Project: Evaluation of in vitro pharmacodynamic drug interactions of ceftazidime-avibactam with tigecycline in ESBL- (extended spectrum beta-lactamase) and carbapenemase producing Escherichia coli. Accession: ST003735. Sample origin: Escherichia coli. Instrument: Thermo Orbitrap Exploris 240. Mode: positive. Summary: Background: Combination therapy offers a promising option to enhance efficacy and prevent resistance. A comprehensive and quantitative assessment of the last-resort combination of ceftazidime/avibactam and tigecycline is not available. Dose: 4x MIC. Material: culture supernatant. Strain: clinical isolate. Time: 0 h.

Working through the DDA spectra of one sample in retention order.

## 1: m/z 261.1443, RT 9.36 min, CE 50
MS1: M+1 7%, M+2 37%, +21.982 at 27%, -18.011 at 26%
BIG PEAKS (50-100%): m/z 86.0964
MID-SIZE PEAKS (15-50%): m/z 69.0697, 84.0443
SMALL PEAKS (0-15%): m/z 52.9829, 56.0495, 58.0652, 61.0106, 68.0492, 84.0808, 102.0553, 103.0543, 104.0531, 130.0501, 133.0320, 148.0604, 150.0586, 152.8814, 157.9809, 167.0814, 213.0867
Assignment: C11H20N2O5, [M+H]+: Leu-Glu or an isomer (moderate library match). C(=O)(O)CCC(NC(=O)C(N)CC(C)C)C(=O)O Could also be Isoleucylglutamate (CCC(C)C(N)C(=O)NC(CCC(=O)O)C(=O)O).
Peak formulas, by exact mass: m/z 69.0697 C5H9+; m/z 84.0443 C4H6NO+; m/z 84.0808 C5H10N+; m/z 86.0964 C5H12N+; m/z 102.0553 C4H8NO2+; m/z 130.0501 C5H8NO3+; m/z 148.0604 C5H10NO4+

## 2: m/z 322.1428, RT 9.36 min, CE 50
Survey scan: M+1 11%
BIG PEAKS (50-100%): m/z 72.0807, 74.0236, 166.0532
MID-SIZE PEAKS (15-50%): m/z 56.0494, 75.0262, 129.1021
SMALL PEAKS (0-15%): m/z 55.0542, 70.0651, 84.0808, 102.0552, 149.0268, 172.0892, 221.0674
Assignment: Likely formula C12H23N3O5S ([M+H]+, ion C12H24N3O5S+).
Peak formulas, by exact mass: m/z 55.0542 C4H7+; m/z 56.0494 C3H6N+; m/z 70.0651 C4H8N+; m/z 72.0807 C4H10N+; m/z 74.0236 C2H4NO2+; m/z 84.0808 C5H10N+; m/z 102.0552 C4H8NO2+; m/z 129.1021 C6H13N2O+; m/z 149.0268 C5H9O3S+; m/z 166.0532 C5H12NO3S+; m/z 172.0892 C7H14N3S+
Ranked candidates for C12H23N3O5S [M+H]+: CC(C)C(NC(=O)CN)C(=O)NC(CCS(C)=O)C(=O)O (in silico) (11%); CC(C)C(N)C(=O)NCC(=O)NC(CCS(C)=O)C(=O)O (in silico) (3%); something else (86%)

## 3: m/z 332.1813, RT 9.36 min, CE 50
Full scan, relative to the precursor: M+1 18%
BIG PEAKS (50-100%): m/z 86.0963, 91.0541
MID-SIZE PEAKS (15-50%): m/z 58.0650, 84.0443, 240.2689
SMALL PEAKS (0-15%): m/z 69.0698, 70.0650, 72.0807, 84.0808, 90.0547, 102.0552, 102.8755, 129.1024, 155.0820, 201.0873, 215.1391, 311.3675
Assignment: Likely formula C14H25N3O6 ([M+H]+, ion C14H26N3O6+).
Peak formulas, by exact mass: m/z 58.0650 C3H8N+; m/z 69.0698 C5H9+; m/z 84.0443 C4H6NO+; m/z 84.0808 C5H10N+; m/z 86.0963 C5H12N+; m/z 90.0547 C3H8NO2+; m/z 91.0541 C7H7+; m/z 102.0552 C4H8NO2+; m/z 201.0873 C8H13N2O4+; m/z 215.1391 C10H19N2O3+
Ranked candidates for C14H25N3O6 [M+H]+: Ile-Ala-Glu, CCC(C)C(N)C(=O)NC(C)C(=O)NC(CCC(=O)O)C(=O)O (27%); Ala-Ile-Glu, CCC(C)C(NC(=O)C(C)N)C(=O)NC(CCC(=O)O)C(=O)O (13%); something else (60%)

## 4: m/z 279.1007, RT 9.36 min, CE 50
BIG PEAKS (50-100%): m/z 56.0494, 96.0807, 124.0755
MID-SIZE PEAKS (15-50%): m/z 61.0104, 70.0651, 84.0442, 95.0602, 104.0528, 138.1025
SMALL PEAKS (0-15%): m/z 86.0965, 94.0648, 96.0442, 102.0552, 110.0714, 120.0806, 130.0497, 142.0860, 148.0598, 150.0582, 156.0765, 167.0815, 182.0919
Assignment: Likely formula C10H18N2O5S ([M+H]+, ion C10H19N2O5S+).
Peak formulas, by exact mass: m/z 56.0494 C3H6N+; m/z 61.0104 C2H5S+; m/z 70.0651 C4H8N+; m/z 84.0442 C4H6NO+; m/z 86.0965 C5H12N+; m/z 94.0648 C6H8N+; m/z 95.0602 C5H7N2+; m/z 96.0807 C6H10N+; m/z 104.0528 C4H10NS+; m/z 120.0806 C8H10N+; m/z 124.0755 C7H10NO+; m/z 130.0497 C5H8NO3+; m/z 148.0598 C5H10NO4+; m/z 150.0582 C5H12NO2S+
Ranked candidates for C10H18N2O5S [M+H]+: Met-Glu, CSCCC(N)C(=O)NC(CCC(=O)O)C(=O)O (11%); gamma-Glutamylmethionine, CSCCC(NC(=O)CCC(N)C(=O)O)C(=O)O (5%); something else (84%)

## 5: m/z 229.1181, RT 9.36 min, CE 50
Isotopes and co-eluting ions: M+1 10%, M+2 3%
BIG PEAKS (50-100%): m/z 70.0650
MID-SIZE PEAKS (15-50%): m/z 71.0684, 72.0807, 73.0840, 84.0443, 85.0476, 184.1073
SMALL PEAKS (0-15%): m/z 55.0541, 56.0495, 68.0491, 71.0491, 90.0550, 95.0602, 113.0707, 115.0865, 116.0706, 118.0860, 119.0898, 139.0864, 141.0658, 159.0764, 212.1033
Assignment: Ion formula C10H17N2O4+; adduct and structure open. Likely class: Carboxylic acids and derivatives.
Peak formulas, by exact mass: m/z 55.0541 C4H7+; m/z 68.0491 C4H6N+; m/z 70.0650 C4H8N+; m/z 71.0491 C4H7O+; m/z 72.0807 C4H10N+; m/z 84.0443 C4H6NO+; m/z 90.0550 C3H8NO2+; m/z 113.0707 C5H9N2O+; m/z 115.0865 C5H11N2O+; m/z 118.0860 C5H12NO2+; m/z 139.0864 C7H11N2O+; m/z 141.0658 C6H9N2O2+; m/z 159.0764 C6H11N2O3+

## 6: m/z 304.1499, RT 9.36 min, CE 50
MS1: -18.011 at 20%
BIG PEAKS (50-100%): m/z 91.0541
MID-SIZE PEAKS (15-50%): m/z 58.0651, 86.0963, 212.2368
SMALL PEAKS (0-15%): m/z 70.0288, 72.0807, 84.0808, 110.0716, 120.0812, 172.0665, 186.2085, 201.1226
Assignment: Likely formula C12H21N3O6 ([M+H]+, ion C12H22N3O6+).
Peak formulas, by exact mass: m/z 58.0651 C3H8N+; m/z 70.0288 C3H4NO+; m/z 84.0808 C5H10N+; m/z 86.0963 C5H12N+; m/z 91.0541 C7H7+; m/z 110.0716 C5H8N3+; m/z 120.0812 C8H10N+; m/z 201.1226 C9H17N2O3+

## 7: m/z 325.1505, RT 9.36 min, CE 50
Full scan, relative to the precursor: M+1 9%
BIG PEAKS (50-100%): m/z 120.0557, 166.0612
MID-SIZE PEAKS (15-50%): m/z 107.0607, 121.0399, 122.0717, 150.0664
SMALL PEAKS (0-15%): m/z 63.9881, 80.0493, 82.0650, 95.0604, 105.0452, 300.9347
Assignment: Ion formula C14H21N4O5+; adduct and structure open.
Peak formulas, by exact mass: m/z 80.0493 C5H6N+; m/z 82.0650 C5H8N+; m/z 95.0604 C5H7N2+; m/z 105.0452 C6H5N2+; m/z 107.0607 C6H7N2+; m/z 120.0557 C6H6N3+; m/z 121.0399 C6H5N2O+; m/z 122.0717 C6H8N3+; m/z 150.0664 C7H8N3O+; m/z 166.0612 C7H8N3O2+

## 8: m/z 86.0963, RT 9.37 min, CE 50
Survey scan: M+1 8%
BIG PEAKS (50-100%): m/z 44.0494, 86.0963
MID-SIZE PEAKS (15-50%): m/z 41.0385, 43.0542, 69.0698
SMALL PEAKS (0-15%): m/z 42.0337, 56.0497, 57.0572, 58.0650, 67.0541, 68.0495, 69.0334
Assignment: Ion formula C5H12N+; adduct and structure open. May be an in-source fragment.
Peak formulas, by exact mass: m/z 41.0385 C3H5+; m/z 42.0337 C2H4N+; m/z 43.0542 C3H7+; m/z 44.0494 C2H6N+; m/z 58.0650 C3H8N+; m/z 69.0698 C5H9+; m/z 86.0963 C5H12N+ (precursor)

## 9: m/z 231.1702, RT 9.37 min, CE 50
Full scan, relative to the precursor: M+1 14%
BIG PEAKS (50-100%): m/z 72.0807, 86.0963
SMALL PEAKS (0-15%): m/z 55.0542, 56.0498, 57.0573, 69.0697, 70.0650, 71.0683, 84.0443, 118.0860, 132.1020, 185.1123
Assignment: Likely formula C11H22N2O3 ([M+H]+, ion C11H23N2O3+). Likely class: Carboxylic acids and derivatives.
Peak formulas, by exact mass: m/z 55.0542 C4H7+; m/z 69.0697 C5H9+; m/z 70.0650 C4H8N+; m/z 72.0807 C4H10N+; m/z 86.0963 C5H12N+

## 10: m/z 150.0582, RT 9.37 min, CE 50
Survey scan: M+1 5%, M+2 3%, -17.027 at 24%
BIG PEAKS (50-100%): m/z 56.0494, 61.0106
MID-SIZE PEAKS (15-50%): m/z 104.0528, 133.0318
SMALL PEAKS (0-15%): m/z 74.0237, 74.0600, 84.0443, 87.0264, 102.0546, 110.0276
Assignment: C5H11NO2S, seen as [M+H]+. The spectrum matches Methionine, S(C)CCC(N)C(=O)O (MSI level 2). Stereochemistry is not determined.
Peak formulas, by exact mass: m/z 56.0494 C3H6N+; m/z 61.0106 C2H5S+; m/z 74.0237 C2H4NO2+; m/z 74.0600 C3H8NO+; m/z 84.0443 C4H6NO+; m/z 87.0264 C4H7S+; m/z 102.0546 C4H8NO2+; m/z 104.0528 C4H10NS+; m/z 133.0318 C5H9O2S+

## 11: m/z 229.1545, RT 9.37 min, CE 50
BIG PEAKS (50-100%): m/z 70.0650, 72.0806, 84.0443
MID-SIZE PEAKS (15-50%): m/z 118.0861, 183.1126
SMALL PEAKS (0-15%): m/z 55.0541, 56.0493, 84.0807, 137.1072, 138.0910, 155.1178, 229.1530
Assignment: Ion formula C11H21N2O3+; adduct and structure open. May be an in-source fragment.
Peak formulas, by exact mass: m/z 55.0541 C4H7+; m/z 56.0493 C3H6N+; m/z 70.0650 C4H8N+; m/z 72.0806 C4H10N+; m/z 84.0443 C4H6NO+; m/z 118.0861 C5H12NO2+; m/z 137.1072 C8H13N2+; m/z 138.0910 C8H12NO+; m/z 183.1126 C9H15N2O2+; m/z 229.1530 C11H21N2O3+ (precursor)

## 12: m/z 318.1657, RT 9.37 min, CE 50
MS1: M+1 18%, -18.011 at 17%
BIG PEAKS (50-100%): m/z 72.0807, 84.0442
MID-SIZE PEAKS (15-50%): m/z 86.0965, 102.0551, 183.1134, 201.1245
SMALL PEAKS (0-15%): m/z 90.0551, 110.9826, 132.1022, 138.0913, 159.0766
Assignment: Likely formula C13H23N3O6 ([M+H]+, ion C13H24N3O6+).
Peak formulas, by exact mass: m/z 72.0807 C4H10N+; m/z 84.0442 C4H6NO+; m/z 86.0965 C5H12N+; m/z 90.0551 C3H8NO2+; m/z 102.0551 C4H8NO2+; m/z 132.1022 C6H14NO2+; m/z 138.0913 C8H12NO+; m/z 159.0766 C6H11N2O3+; m/z 183.1134 C9H15N2O2+
Ranked candidates for C13H23N3O6 [M+H]+: Glu-Val-Ala, CC(NC(=O)C(NC(=O)C(N)CCC(=O)O)C(C)C)C(=O)O (22%); something else (78%)

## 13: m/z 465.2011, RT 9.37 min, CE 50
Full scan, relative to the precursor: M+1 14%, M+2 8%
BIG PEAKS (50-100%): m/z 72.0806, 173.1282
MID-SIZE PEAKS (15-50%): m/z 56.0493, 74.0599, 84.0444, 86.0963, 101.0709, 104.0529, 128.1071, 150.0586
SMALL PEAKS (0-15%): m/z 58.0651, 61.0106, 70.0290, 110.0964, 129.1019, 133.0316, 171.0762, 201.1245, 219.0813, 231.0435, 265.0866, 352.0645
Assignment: Likely formula C18H32N4O8S ([M+H]+, ion C18H33N4O8S+).
Peak formulas, by exact mass: m/z 56.0493 C3H6N+; m/z 58.0651 C3H8N+; m/z 61.0106 C2H5S+; m/z 70.0290 C3H4NO+; m/z 72.0806 C4H10N+; m/z 74.0599 C3H8NO+; m/z 84.0444 C4H6NO+; m/z 86.0963 C5H12N+; m/z 101.0709 C4H9N2O+; m/z 104.0529 C4H10NS+; m/z 110.0964 C7H12N+; m/z 128.1071 C7H14NO+; m/z 129.1019 C6H13N2O+; m/z 133.0316 C5H9O2S+; m/z 150.0586 C5H12NO2S+; m/z 171.0762 C7H11N2O3+; m/z 173.1282 C8H17N2O2+
Ranked candidates for C18H32N4O8S [M+H]+: CSCCC(NC(=O)C(CC(=O)O)NC(=O)C(NC(=O)C(N)C(C)O)C(C)C)C(=O)O (in silico) (6%); CSCCC(NC(=O)CC(NC(=O)C(NC(=O)C(N)C(C)O)C(C)C)C(=O)O)C(=O)O (in silico) (5%); something else (89%)

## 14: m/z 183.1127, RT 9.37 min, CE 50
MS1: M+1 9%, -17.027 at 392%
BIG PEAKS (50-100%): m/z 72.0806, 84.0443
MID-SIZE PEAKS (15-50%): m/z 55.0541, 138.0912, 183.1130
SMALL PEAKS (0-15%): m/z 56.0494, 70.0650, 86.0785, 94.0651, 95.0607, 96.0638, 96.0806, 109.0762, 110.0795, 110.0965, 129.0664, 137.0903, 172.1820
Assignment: Ion formula C9H15N2O2+; adduct and structure open.
Peak formulas, by exact mass: m/z 55.0541 C4H7+; m/z 56.0494 C3H6N+; m/z 70.0650 C4H8N+; m/z 72.0806 C4H10N+; m/z 84.0443 C4H6NO+; m/z 95.0607 C5H7N2+; m/z 96.0806 C6H10N+; m/z 109.0762 C6H9N2+; m/z 110.0965 C7H12N+; m/z 138.0912 C8H12NO+; m/z 183.1130 C9H15N2O2+ (precursor)

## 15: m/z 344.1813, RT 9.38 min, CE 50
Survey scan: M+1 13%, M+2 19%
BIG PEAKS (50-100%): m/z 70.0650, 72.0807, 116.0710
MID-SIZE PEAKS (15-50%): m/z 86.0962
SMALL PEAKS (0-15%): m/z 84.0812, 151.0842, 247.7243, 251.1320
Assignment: Likely formula C15H25N3O6 ([M+H]+, ion C15H26N3O6+).
Peak formulas, by exact mass: m/z 70.0650 C4H8N+; m/z 72.0807 C4H10N+; m/z 84.0812 C5H10N+; m/z 86.0962 C5H12N+; m/z 116.0710 C5H10NO2+

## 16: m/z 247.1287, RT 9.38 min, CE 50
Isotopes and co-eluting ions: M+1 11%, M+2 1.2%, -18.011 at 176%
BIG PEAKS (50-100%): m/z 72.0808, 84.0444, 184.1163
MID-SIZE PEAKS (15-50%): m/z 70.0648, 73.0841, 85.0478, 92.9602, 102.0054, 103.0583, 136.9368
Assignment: Likely formula C10H18N2O5 ([M+H]+, ion C10H19N2O5+). Likely class: Carboxylic acids and derivatives.
Peak formulas, by exact mass: m/z 70.0648 C4H8N+; m/z 72.0808 C4H10N+; m/z 84.0444 C4H6NO+
Ranked candidates for C10H18N2O5 [M+H]+: H-glu-val-oh, CC(C)C(NC(=O)C(N)CCC(=O)O)C(=O)O (41%); gamma-glutamylvaline, CC(C)C(NC(=O)CCC(N)C(=O)O)C(=O)O (4%); something else (55%)

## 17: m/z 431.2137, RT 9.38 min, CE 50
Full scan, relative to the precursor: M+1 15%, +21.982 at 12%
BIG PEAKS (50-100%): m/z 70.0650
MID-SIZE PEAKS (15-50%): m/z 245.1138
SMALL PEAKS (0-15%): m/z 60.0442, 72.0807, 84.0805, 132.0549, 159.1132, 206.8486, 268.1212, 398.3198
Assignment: Likely formula C18H30N4O8 ([M+H]+, ion C18H31N4O8+).
Peak formulas, by exact mass: m/z 60.0442 C2H6NO+; m/z 70.0650 C4H8N+; m/z 72.0807 C4H10N+; m/z 84.0805 C5H10N+; m/z 132.0549 C7H6N3+; m/z 159.1132 C7H15N2O2+; m/z 245.1138 C10H17N2O5+
Ranked candidates for C18H30N4O8 [M+H]+: CC(C)C(NC(=O)C(N)CO)C(=O)N1CCCC1C(=O)NC(CCC(=O)O)C(=O)O (in silico) (15%); something else (85%)

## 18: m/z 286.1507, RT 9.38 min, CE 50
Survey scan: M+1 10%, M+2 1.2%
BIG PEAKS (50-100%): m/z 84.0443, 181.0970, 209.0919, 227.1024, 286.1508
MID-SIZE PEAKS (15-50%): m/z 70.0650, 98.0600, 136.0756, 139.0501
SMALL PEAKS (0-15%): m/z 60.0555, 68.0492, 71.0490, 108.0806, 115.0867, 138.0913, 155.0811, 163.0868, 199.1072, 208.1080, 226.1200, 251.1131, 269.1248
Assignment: Likely formula C11H19N5O4 ([M+H]+, ion C11H20N5O4+).
Peak formulas, by exact mass: m/z 70.0650 C4H8N+; m/z 84.0443 C4H6NO+; m/z 98.0600 C5H8NO+; m/z 108.0806 C7H10N+; m/z 115.0867 C5H11N2O+; m/z 136.0756 C8H10NO+; m/z 138.0913 C8H12NO+; m/z 139.0501 C6H7N2O2+; m/z 155.0811 C7H11N2O2+; m/z 181.0970 C9H13N2O2+; m/z 199.1072 C9H15N2O3+; m/z 208.1080 C10H14N3O2+; m/z 209.0919 C10H13N2O3+; m/z 227.1024 C10H15N2O4+; m/z 251.1131 C11H15N4O3+; m/z 269.1248 C11H17N4O4+; m/z 286.1508 C11H20N5O4+ (precursor)
Ranked candidates for C11H19N5O4 [M+H]+: cyclo(L-arginyl-glutamyl), N=C(N)NCCCC1NC(=O)C(CCC(=O)O)NC1=O (48%); something else (52%)

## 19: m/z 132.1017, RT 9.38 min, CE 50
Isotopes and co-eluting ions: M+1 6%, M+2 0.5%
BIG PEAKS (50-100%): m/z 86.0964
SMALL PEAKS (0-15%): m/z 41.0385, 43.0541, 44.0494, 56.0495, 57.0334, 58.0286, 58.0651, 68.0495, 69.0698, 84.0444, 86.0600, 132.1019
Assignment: Tentative: Leucine (C6H13NO2, [M+H]+), CC(C)CC(N)C(=O)O, or a close isomer. The isomer Norleucine (CCCCC(N)C(=O)O) fits about as well.
Peak formulas, by exact mass: m/z 41.0385 C3H5+; m/z 43.0541 C3H7+; m/z 44.0494 C2H6N+; m/z 69.0698 C5H9+; m/z 86.0964 C5H12N+; m/z 132.1019 C6H14NO2+ (precursor)

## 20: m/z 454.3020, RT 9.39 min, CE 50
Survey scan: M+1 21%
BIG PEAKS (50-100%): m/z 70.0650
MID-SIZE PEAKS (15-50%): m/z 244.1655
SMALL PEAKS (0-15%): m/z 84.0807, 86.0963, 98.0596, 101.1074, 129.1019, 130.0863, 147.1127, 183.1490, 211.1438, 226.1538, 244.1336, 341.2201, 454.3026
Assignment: Ion formula C22H40N5O5+; adduct and structure open. Likely class: Polypeptides.
Peak formulas, by exact mass: m/z 70.0650 C4H8N+; m/z 84.0807 C5H10N+; m/z 86.0963 C5H12N+; m/z 129.1019 C6H13N2O+; m/z 130.0863 C6H12NO2+; m/z 147.1127 C6H15N2O2+; m/z 183.1490 C10H19N2O+; m/z 226.1538 C11H20N3O2+; m/z 244.1655 C11H22N3O3+; m/z 454.3026 C22H40N5O5+ (precursor)
